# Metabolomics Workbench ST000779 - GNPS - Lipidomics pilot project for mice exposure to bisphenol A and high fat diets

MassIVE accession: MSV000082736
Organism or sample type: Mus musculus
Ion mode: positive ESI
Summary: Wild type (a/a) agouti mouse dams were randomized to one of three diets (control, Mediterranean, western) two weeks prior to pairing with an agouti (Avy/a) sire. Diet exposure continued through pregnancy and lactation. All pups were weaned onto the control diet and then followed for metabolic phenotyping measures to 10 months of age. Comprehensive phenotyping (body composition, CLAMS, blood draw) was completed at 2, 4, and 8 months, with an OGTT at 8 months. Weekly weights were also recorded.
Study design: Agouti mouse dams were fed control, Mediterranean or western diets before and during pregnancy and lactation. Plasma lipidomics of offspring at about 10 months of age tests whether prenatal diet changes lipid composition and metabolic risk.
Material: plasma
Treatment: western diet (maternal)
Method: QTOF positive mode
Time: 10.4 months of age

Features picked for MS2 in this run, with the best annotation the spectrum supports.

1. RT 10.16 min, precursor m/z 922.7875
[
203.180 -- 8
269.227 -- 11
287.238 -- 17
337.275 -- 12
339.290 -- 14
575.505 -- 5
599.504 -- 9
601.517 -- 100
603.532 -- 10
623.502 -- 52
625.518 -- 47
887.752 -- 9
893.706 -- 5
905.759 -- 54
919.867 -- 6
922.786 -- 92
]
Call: Lipid: TG 56:7 (C59H100O6, [M+NH4]+).
Assigned peaks: 203.180 C15H23+; 269.227 C20H29+; 287.238 C20H31O+; 337.275 C21H37O3+; 339.290 C21H39O3+; 575.505 C37H67O4+; 599.504 C39H67O4+; 601.517 C39H69O4+; 623.502 C41H67O4+; 625.518 C41H69O4+; 887.752 C59H99O5+; 905.759 C59H101O6+; 922.786 C59H104NO6+ (precursor)

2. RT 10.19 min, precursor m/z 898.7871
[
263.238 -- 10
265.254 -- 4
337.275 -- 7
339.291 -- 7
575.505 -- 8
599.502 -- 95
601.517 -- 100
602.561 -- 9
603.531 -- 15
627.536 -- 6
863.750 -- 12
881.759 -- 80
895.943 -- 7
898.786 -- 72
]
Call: [M+NH4]+ of TG 54:5, C57H100O6 (rule-based lipid annotation).
Assigned peaks: 263.238 C18H31O+; 265.254 C18H33O+; 337.275 C21H37O3+; 339.291 C21H39O3+; 575.505 C37H67O4+; 599.502 C39H67O4+; 601.517 C39H69O4+; 627.536 C41H71O4+; 863.750 C57H99O5+; 881.759 C57H101O6+; 898.786 C57H104NO6+ (precursor)

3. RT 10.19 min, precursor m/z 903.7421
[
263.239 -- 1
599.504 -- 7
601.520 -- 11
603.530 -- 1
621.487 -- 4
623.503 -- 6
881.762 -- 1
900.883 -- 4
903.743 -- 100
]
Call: Likely formula C57H100O6 ([M+Na]+, ion C57H100NaO6+).
Assigned peaks: 263.239 C18H31O+; 903.743 C57H100NaO6+ (precursor)

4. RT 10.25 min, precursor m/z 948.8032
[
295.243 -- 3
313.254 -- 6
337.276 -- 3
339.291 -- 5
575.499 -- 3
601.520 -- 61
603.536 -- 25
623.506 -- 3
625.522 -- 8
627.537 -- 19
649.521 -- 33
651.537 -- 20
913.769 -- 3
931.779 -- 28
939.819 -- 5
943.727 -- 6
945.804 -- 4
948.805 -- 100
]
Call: Level 3: TG 58:8 | C61H102O6 | [M+NH4]+.
Assigned peaks: 295.243 C22H31+; 313.254 C22H33O+; 337.276 C21H37O3+; 339.291 C21H39O3+; 601.520 C39H69O4+; 603.536 C39H71O4+; 623.506 C41H67O4+; 625.522 C41H69O4+; 627.537 C41H71O4+; 649.521 C43H69O4+; 651.537 C43H71O4+; 913.769 C61H101O5+; 931.779 C61H103O6+; 948.805 C61H106NO6+ (precursor)

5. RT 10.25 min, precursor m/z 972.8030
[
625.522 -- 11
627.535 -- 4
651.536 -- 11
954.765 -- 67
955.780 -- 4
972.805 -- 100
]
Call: Tentative composition C63H106NO6+.
Assigned peaks: 625.522 C41H69O4+; 627.535 C41H71O4+; 651.536 C43H71O4+; 954.765 C63H102O6+•; 955.780 C63H103O6+; 972.805 C63H106NO6+ (precursor)

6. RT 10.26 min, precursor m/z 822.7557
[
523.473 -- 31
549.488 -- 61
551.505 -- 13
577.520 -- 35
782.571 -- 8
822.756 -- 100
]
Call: triacylglycerol; TG 48:1; C51H96O6; [M+NH4]+.
Assigned peaks: 523.473 C33H63O4+; 549.488 C35H65O4+; 551.505 C35H67O4+; 577.520 C37H69O4+; 822.756 C51H100NO6+ (precursor)

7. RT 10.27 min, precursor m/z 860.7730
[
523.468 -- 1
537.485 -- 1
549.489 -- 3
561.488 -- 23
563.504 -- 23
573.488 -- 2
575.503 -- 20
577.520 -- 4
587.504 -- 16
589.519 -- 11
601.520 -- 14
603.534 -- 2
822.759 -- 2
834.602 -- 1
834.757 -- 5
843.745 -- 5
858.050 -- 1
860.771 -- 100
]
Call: [M+NH4]+ of TG 51:3, C54H98O6 (rule-based lipid annotation).
Assigned peaks: 549.489 C35H65O4+; 561.488 C36H65O4+; 563.504 C36H67O4+; 573.488 C37H65O4+; 575.503 C37H67O4+; 577.520 C37H69O4+; 587.504 C38H67O4+; 589.519 C38H69O4+; 601.520 C39H69O4+; 603.534 C39H71O4+; 822.759 C51H100NO6+; 834.757 C52H100NO6+; 843.745 C54H99O6+; 860.771 C54H102NO6+ (precursor)

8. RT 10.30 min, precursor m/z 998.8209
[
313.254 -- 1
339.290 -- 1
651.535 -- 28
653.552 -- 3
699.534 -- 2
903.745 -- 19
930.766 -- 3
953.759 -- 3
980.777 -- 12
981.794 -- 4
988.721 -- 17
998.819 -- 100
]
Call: Lipid: TG 62:11 (C65H104O6, [M+NH4]+).
Assigned peaks: 313.254 C22H33O+; 339.290 C21H39O3+; 651.535 C43H71O4+; 653.552 C43H73O4+; 699.534 C47H71O4+; 903.745 C59H99O6+; 930.766 C61H102O6+•; 953.759 C63H101O6+; 981.794 C65H105O6+; 998.819 C65H108NO6+ (precursor)
